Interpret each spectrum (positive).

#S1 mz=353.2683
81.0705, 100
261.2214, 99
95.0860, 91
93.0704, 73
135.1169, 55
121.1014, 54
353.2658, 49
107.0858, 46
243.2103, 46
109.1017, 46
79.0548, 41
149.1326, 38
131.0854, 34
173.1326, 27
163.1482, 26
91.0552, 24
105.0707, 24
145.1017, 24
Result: [M+H]+ of MG 18:3, C21H36O4. Retention time: 933 s.
Fragment ions: m/z 353.2658 precursor; m/z 261.2214 C18H29O+ loss of C3H8O3; m/z 243.2103 C18H27+; m/z 173.1326 C13H17+; m/z 163.1482 C12H19+; m/z 149.1326 C11H17+; m/z 145.1017 C11H13+; m/z 135.1169 C10H15+; m/z 131.0854 C10H11+; m/z 121.1014 C9H13+; m/z 109.1017 C8H13+; m/z 107.0858 C8H11+; m/z 105.0707 C8H9+; m/z 95.0860 C7H11+; m/z 93.0704 C7H9+; m/z 91.0552 C7H7+; m/z 81.0705 C6H9+; m/z 79.0548 C6H7+

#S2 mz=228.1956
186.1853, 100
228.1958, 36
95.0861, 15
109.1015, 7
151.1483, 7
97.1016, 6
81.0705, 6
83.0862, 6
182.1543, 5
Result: Ion C13H26NO2+, likely [M+H]+ of C13H25NO2; structure open. Retention time: 944 s.
Ranked candidates for C13H25NO2 [M+H]+: N-(9-methyl-8-oxodecyl)acetamide, CC(=O)NCCCCCCCC(=O)C(C)C 14%; N-(10-oxoundecyl)acetamide, CC(=O)CCCCCCCCCNC(C)=O 13%; CCCC(O)CC1CCCC(CC(C)=O)N1 12%; N-(8-oxoundecyl)acetamide, CCCC(=O)CCCCCCCNC(C)=O 4%; other 57%
Fragment ions: m/z 228.1958 precursor; m/z 186.1853 C11H24NO+ loss of C2H2O; m/z 182.1543 C11H20NO+ loss of C2H6O; m/z 151.1483 C11H19+ loss of C2H7NO2; m/z 109.1015 C8H13+; m/z 97.1016 C7H13+; m/z 95.0861 C7H11+; m/z 83.0862 C6H11+; m/z 81.0705 C6H9+

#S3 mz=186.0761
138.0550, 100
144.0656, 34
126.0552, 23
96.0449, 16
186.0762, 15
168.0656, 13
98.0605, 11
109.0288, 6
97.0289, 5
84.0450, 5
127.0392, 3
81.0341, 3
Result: Ion formula C8H12NO4+; adduct and structure open. Likely class: Organooxygen compounds. Retention time: 899 s.
Ranked candidates: N-acetylglucosamine, CC(=O)NC1C(O)OC(CO)C(O)C1O as [M+H-2H2O]+ 30%; N-Acetyl-D-Mannosamine, CC(=O)NC(C=O)C(O)C(O)C(O)CO as [M+H-2H2O]+ 13%; CC(=O)NC1C2OCC(O2)C(O)C1O as [M+H-H2O]+ 9%; 2-Acetamidoglucal, CC(=O)NC1=COC(CO)C(O)C1O as [M+H-H2O]+ 8%; CC(=O)NC1=CC(O)C(CO)OC1O as [M+H-H2O]+ 6%; other 34%
Fragment ions: m/z 186.0762 precursor; m/z 168.0656 C8H10NO3+ loss of H2O; m/z 144.0656 C6H10NO3+ loss of C2H2O; m/z 138.0550 C7H8NO2+ loss of CH4O2; m/z 126.0552 C6H8NO2+ loss of C2H4O2; m/z 109.0288 C6H5O2+ loss of C2H7NO2; m/z 98.0605 C5H8NO+ loss of C3H4O3; m/z 97.0289 C5H5O2+ loss of C3H7NO2; m/z 96.0449 C5H6NO+ loss of C3H6O3; m/z 84.0450 C4H6NO+

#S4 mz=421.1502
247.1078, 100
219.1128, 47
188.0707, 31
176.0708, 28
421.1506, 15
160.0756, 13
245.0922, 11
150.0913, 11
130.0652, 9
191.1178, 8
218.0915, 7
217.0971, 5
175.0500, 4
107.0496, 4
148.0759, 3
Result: Ion formula C22H21N4O5+; adduct and structure open. Retention time: 958 s.
Fragment ions: m/z 421.1506 precursor; m/z 247.1078 C13H15N2O3+; m/z 245.0922 C13H13N2O3+; m/z 219.1128 C12H15N2O2+; m/z 217.0971 C12H13N2O2+; m/z 191.1178 C11H15N2O+; m/z 188.0707 C11H10NO2+; m/z 176.0708 C10H10NO2+; m/z 175.0500 C9H7N2O2+; m/z 160.0756 C10H10NO+; m/z 150.0913 C9H12NO+; m/z 130.0652 C9H8N+

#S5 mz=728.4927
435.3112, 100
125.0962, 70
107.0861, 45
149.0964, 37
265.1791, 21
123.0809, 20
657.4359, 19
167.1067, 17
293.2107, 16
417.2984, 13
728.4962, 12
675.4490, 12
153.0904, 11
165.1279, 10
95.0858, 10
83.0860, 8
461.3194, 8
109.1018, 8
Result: Ion C39H70NO11+, likely [M+NH4]+ of C39H66O11; structure open. Retention time: 926 s.
Ranked candidates for C39H66O11 [M+NH4]+: O-Demethylabierixin, CC(=CC(C)C(=O)O)CCC(O)CC1CC(O)C(C)C2(O1)OC(C)(C1CCC(C)(C3OC(C4OC(O)(CO)C(C)CC4C)CC3C)O1)CC2C 7%; CC1CC(C)C(O)(CO)OC1C1CC(C)C(C2(C)CCC(C3(C)CC(C)C4(OC(CC5CCC(C)C(C(C)C(=O)O)O5)CC(O)C4C)O3)O2)O1 (in silico) 4%; C=CCOC(=O)C(C)C(OC)C(C)C1OC2(CCC(C)(C3CCC(CC)(C4OC(C5OC(O)(CO)C(C)CC5C)CC4C)O3)O2)CC(O)C1C 3%; other 86%
Fragment ions: m/z 728.4962 precursor; m/z 675.4490 C39H63O9+ loss of 2 H2O + NH3; m/z 657.4359 C39H61O8+ loss of H9NO3; m/z 435.3112 C26H43O5+; m/z 293.2107 C18H29O3+; m/z 167.1067 C10H15O2+; m/z 165.1279 C11H17O+; m/z 153.0904 C9H13O2+; m/z 149.0964 C10H13O+; m/z 125.0962 C8H13O+; m/z 123.0809 C8H11O+; m/z 109.1018 C8H13+; m/z 107.0861 C8H11+; m/z 95.0858 C7H11+; m/z 83.0860 C6H11+

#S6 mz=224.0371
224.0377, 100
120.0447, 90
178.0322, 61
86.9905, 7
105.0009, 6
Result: C10H9NO3S, seen as [M+H]+; assigned to Dihydroaeruginoic acid, O=C(O)C1CSC(c2ccccc2O)=N1. Retention time: 921 s.
Ranked candidates for C10H9NO3S [M+H]+: Dihydroaeruginoic acid, O=C(O)C1CSC(c2ccccc2O)=N1 93%; other 7%
Fragment ions: m/z 224.0377 precursor; m/z 178.0322 C9H8NOS+ loss of CH2O2; m/z 120.0447 C7H6NO+; m/z 105.0009 C3H5O2S+; m/z 86.9905 C3H3OS+

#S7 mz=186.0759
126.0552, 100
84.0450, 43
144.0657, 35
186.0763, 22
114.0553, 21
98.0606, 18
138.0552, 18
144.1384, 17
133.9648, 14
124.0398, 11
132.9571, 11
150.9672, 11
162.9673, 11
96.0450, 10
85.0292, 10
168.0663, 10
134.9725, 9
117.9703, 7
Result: Ion formula C8H12NO4+; adduct and structure open. Retention time: 938 s.
Ranked candidates: CC(=O)NC1C2OCC(O2)C(O)C1O as [M+H-H2O]+ 6%; N-acetylglucosamine, CC(=O)NC1C(O)OC(CO)C(O)C1O as [M+H-2H2O]+ 5%; CC(=O)NC1=CC(O)C(CO)OC1O as [M+H-H2O]+ 3%; other 86%
Fragment ions: m/z 186.0763 precursor; m/z 168.0663 C8H10NO3+ loss of H2O; m/z 144.0657 C6H10NO3+ loss of C2H2O; m/z 138.0552 C7H8NO2+ loss of CH4O2; m/z 126.0552 C6H8NO2+ loss of C2H4O2; m/z 124.0398 C6H6NO2+ loss of C2H6O2; m/z 114.0553 C5H8NO2+ loss of C3H4O2; m/z 98.0606 C5H8NO+ loss of C3H4O3; m/z 96.0450 C5H6NO+ loss of C3H6O3; m/z 85.0292 C4H5O2+; m/z 84.0450 C4H6NO+

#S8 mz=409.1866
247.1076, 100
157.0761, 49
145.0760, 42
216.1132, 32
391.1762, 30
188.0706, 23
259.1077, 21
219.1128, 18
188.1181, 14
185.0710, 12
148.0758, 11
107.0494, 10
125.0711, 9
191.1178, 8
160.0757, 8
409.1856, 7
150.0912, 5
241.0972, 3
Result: Ion C22H25N4O4+, likely [M+H]+ of C22H24N4O4; structure open. Retention time: 940 s.
Ranked candidates for C22H24N4O4 [M+H]+: CN1C(=O)C(O)(Cc2ccc(O)cc2)N(C)C(=O)C1Cc1c[nH]c2cccc(N)c12 (in silico) 9%; CN1C(=O)C(O)(Cc2cccc(O)c2)N(C)C(=O)C1Cc1c[nH]c2cccc(N)c12 (in silico) 3%; other 88%
Fragment ions: m/z 409.1856 precursor; m/z 391.1762 C22H23N4O3+ loss of H2O; m/z 259.1077 C14H15N2O3+; m/z 247.1076 C13H15N2O3+; m/z 219.1128 C12H15N2O2+; m/z 216.1132 C12H14N3O+; m/z 191.1178 C11H15N2O+; m/z 188.1181 C11H14N3+; m/z 188.0706 C11H10NO2+; m/z 185.0710 C11H9N2O+; m/z 160.0757 C10H10NO+; m/z 157.0761 C10H9N2+; m/z 150.0912 C9H12NO+; m/z 148.0758 C9H10NO+; m/z 145.0760 C9H9N2+; m/z 125.0711 C6H9N2O+; m/z 107.0494 C7H7O+

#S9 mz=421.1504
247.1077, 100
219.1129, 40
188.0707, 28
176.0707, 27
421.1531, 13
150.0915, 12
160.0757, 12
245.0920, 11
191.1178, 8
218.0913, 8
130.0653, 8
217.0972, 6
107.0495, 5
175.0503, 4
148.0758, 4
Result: Ion formula C22H21N4O5+; adduct and structure open. Likely class: Carboxylic acids and derivatives. Retention time: 935 s.
Fragment ions: m/z 421.1531 precursor; m/z 247.1077 C13H15N2O3+; m/z 245.0920 C13H13N2O3+; m/z 219.1129 C12H15N2O2+; m/z 217.0972 C12H13N2O2+; m/z 191.1178 C11H15N2O+; m/z 188.0707 C11H10NO2+; m/z 176.0707 C10H10NO2+; m/z 175.0503 C9H7N2O2+; m/z 160.0757 C10H10NO+; m/z 150.0915 C9H12NO+; m/z 130.0653 C9H8N+; m/z 107.0495 C7H7O+

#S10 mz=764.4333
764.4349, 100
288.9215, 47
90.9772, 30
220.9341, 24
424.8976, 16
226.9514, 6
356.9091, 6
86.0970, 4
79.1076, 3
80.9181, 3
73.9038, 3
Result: No annotation. Retention time: 930 s.

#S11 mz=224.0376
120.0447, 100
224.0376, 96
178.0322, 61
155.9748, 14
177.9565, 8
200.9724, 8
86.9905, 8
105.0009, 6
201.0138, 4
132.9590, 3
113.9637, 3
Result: Neutral formula C10H9NO3S ([M+H]+); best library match Dihydroaeruginoic acid, SMILES C(=O)(O)C1CSC(c2ccccc2O)=N1. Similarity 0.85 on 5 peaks. Retention time: 944 s.
Fragment ions: m/z 224.0376 precursor; m/z 178.0322 C9H8NOS+ loss of CH2O2; m/z 120.0447 C7H6NO+; m/z 105.0009 C3H5O2S+; m/z 86.9905 C3H3OS+

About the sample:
Species: Streptomyces scabies
MS platform: Q Exactive
Sample: genotype: knockout; medium: OBA; extract: methanol
Project: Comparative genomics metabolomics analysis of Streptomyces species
